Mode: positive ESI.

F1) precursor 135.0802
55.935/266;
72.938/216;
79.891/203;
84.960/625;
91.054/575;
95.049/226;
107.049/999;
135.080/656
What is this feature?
Composition C9H11O+; not identified further. It comes off at 1683 s. CE 30.
Peak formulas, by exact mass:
  91.054 = C7H7+ (C2H4O lost)
  95.049 = C6H7O+ (C3H4 lost)
  107.049 = C7H7O+ (C2H4 lost)
  135.080 = precursor

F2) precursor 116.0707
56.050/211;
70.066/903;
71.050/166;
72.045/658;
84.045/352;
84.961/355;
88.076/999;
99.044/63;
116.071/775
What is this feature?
C5H10NO2+; most likely C5H9NO2 as [M+H]+. No structure assigned. It comes off at 1688 s. CE 30.
Peak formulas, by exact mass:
  56.050 = C3H6N+ (C2H4O2 lost)
  70.066 = C4H8N+ (CH2O2 lost)
  71.050 = C4H7O+ (CH3NO lost)
  72.045 = C3H6NO+ (C2H4O lost)
  84.045 = C4H6NO+ (CH4O lost)
  88.076 = C4H10NO+ (CO lost)
  99.044 = C5H7O2+ (NH3 lost)
  116.071 = precursor

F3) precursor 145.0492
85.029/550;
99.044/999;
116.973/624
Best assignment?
Composition C6H9O4+; not identified further. May be an in-source fragment. It comes off at 1684 s. CE 30.
Peak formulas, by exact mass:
  85.029 = C4H5O2+ (C2H4O2 lost)
  99.044 = C5H7O2+ (CH2O2 lost)

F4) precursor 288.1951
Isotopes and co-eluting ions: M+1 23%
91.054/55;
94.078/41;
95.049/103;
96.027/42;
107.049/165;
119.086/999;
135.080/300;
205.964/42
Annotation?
C18H26NO2+; most likely C18H22O2 as [M+NH4]+. No structure assigned. Likely class: Benzene and substituted derivatives. It comes off at 1685 s. CE 30.
Peak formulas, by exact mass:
  91.054 = C7H7+ (C11H19NO2 lost)
  95.049 = C6H7O+ (C12H19NO lost)
  107.049 = C7H7O+ (C11H19NO lost)
  119.086 = C9H11+ (C9H15NO2 lost)
  135.080 = C9H11O+ (C9H15NO lost)
Candidates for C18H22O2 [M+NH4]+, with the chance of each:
  Dicumyl peroxide, CC(C)(OOC(C)(C)c1ccccc1)c1ccccc1 0.10
  something else 0.90

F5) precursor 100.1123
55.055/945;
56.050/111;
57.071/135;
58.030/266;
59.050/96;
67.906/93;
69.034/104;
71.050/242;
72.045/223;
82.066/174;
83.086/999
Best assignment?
C6H14N+; most likely C6H13N as [M+H]+. No structure assigned. It comes off at 1681 s. CE 30.
Peak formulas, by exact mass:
  55.055 = C4H7+ (C2H7N lost)
  56.050 = C3H6N+ (C3H8 lost)
  57.071 = C4H9+ (C2H5N lost)
  83.086 = C6H11+ (NH3 lost)
Candidates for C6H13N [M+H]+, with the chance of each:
  Cyclohexylamine, NC1CCCCC1 0.43
  something else 0.57

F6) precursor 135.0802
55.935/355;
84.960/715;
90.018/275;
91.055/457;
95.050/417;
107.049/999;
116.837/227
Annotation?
Composition C9H11O+; not identified further. It comes off at 1671 s. CE 30.
Peak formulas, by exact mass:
  91.055 = C7H7+ (C2H4O lost)
  95.050 = C6H7O+ (C3H4 lost)
  107.049 = C7H7O+ (C2H4 lost)

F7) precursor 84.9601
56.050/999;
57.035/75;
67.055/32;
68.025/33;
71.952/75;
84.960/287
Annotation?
Unknown. It comes off at 1691 s. CE 30.

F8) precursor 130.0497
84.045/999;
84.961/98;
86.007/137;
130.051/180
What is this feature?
Composition C5H8NO3+; not identified further. Likely class: Carboxylic acids and derivatives. It comes off at 1689 s. CE 30.
Peak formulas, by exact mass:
  84.045 = C4H6NO+ (CH2O2 lost)
  130.051 = precursor
Candidates, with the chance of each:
  glutamic acid, NC(CCC(=O)O)C(=O)O as [M+H-H2O]+ 0.30
  Pyroglutamic acid, O=C1CCC(C(=O)O)N1 as [M+H]+ 0.18
  4-hydroxy-2,3-dihydro-1H-pyrrole-2-carboxylic acid, O=C(O)C1CC(O)=CN1 as [M+H]+ 0.06
  1-formylazetidine-2-carboxylic acid, O=CN1CCC1C(=O)O as [M+H]+ 0.03
  something else 0.43

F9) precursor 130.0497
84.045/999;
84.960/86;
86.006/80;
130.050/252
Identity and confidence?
Composition C5H8NO3+; not identified further. Likely class: Carboxylic acids and derivatives. It comes off at 1678 s. CE 30.
Peak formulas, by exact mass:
  84.045 = C4H6NO+ (CH2O2 lost)
  130.050 = precursor
Candidates, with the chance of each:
  glutamic acid, NC(CCC(=O)O)C(=O)O as [M+H-H2O]+ 0.30
  Pyroglutamic acid, O=C1CCC(C(=O)O)N1 as [M+H]+ 0.18
  4-hydroxy-2,3-dihydro-1H-pyrrole-2-carboxylic acid, O=C(O)C1CC(O)=CN1 as [M+H]+ 0.06
  1-formylazetidine-2-carboxylic acid, O=CN1CCC1C(=O)O as [M+H]+ 0.03
  something else 0.43

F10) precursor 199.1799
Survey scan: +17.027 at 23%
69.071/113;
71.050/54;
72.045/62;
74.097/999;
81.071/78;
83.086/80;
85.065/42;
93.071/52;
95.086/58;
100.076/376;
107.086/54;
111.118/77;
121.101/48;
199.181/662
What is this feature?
C11H23N2O+; most likely C11H22N2O as [M+H]+. No structure assigned. Likely class: Organic carbonic acids and derivatives. It comes off at 1674 s. CE 30.
Peak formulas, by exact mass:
  69.071 = C5H9+ (C6H14N2O lost)
  71.050 = C4H7O+ (C7H16N2 lost)
  72.045 = C3H6NO+ (C8H17N lost)
  74.097 = C4H12N+ (C7H11NO lost)
  81.071 = C6H9+ (C5H14N2O lost)
  83.086 = C6H11+ (C5H12N2O lost)
  85.065 = C5H9O+ (C6H14N2 lost)
  93.071 = C7H9+ (C4H14N2O lost)
  95.086 = C7H11+ (C4H12N2O lost)
  100.076 = C5H10NO+ (C6H13N lost)
  107.086 = C8H11+ (C3H12N2O lost)
  111.118 = C8H15+ (C3H8N2O lost)
  121.101 = C9H13+ (C2H10N2O lost)
  199.181 = precursor
Candidates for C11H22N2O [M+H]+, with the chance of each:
  3-cyclohexyl-1,1-diethylurea, CCN(CC)C(=O)NC1CCCCC1 0.27
  something else 0.73

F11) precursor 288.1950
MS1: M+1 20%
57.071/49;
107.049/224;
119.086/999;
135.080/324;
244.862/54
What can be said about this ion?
C18H26NO2+; most likely C18H22O2 as [M+NH4]+. No structure assigned. Likely class: Benzene and substituted derivatives. It comes off at 1672 s. CE 30.
Peak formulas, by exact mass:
  57.071 = C4H9+
  107.049 = C7H7O+ (C11H19NO lost)
  119.086 = C9H11+ (C9H15NO2 lost)
  135.080 = C9H11O+ (C9H15NO lost)
Candidates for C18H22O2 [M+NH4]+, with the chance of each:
  Dicumyl peroxide, CC(C)(OOC(C)(C)c1ccccc1)c1ccccc1 0.10
  something else 0.90

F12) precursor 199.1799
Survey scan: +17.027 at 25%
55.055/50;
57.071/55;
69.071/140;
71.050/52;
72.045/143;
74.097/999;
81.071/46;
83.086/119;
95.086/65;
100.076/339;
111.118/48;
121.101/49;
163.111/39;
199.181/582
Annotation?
C11H23N2O+; most likely C11H22N2O as [M+H]+. No structure assigned. Likely class: Organic carbonic acids and derivatives. It comes off at 1685 s. CE 30.
Peak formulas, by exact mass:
  55.055 = C4H7+ (C7H16N2O lost)
  57.071 = C4H9+ (C7H14N2O lost)
  69.071 = C5H9+ (C6H14N2O lost)
  71.050 = C4H7O+ (C7H16N2 lost)
  72.045 = C3H6NO+ (C8H17N lost)
  74.097 = C4H12N+ (C7H11NO lost)
  81.071 = C6H9+ (C5H14N2O lost)
  83.086 = C6H11+ (C5H12N2O lost)
  95.086 = C7H11+ (C4H12N2O lost)
  100.076 = C5H10NO+ (C6H13N lost)
  111.118 = C8H15+ (C3H8N2O lost)
  121.101 = C9H13+ (C2H10N2O lost)
  199.181 = precursor
Candidates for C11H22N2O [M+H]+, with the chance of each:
  3-cyclohexyl-1,1-diethylurea, CCN(CC)C(=O)NC1CCCCC1 0.20
  something else 0.80

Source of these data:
Source: Homo sapiens
Mass spectrometer: Agilent 6545 QTOF
Preparation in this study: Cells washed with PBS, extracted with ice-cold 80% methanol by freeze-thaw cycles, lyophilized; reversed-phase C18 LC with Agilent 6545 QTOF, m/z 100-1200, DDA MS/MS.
Extract: 80% methanol
Strain: MDA-MB-231
Genotype: KDM2B knockdown (shKDM2B)
Material: breast cancer cells
Sample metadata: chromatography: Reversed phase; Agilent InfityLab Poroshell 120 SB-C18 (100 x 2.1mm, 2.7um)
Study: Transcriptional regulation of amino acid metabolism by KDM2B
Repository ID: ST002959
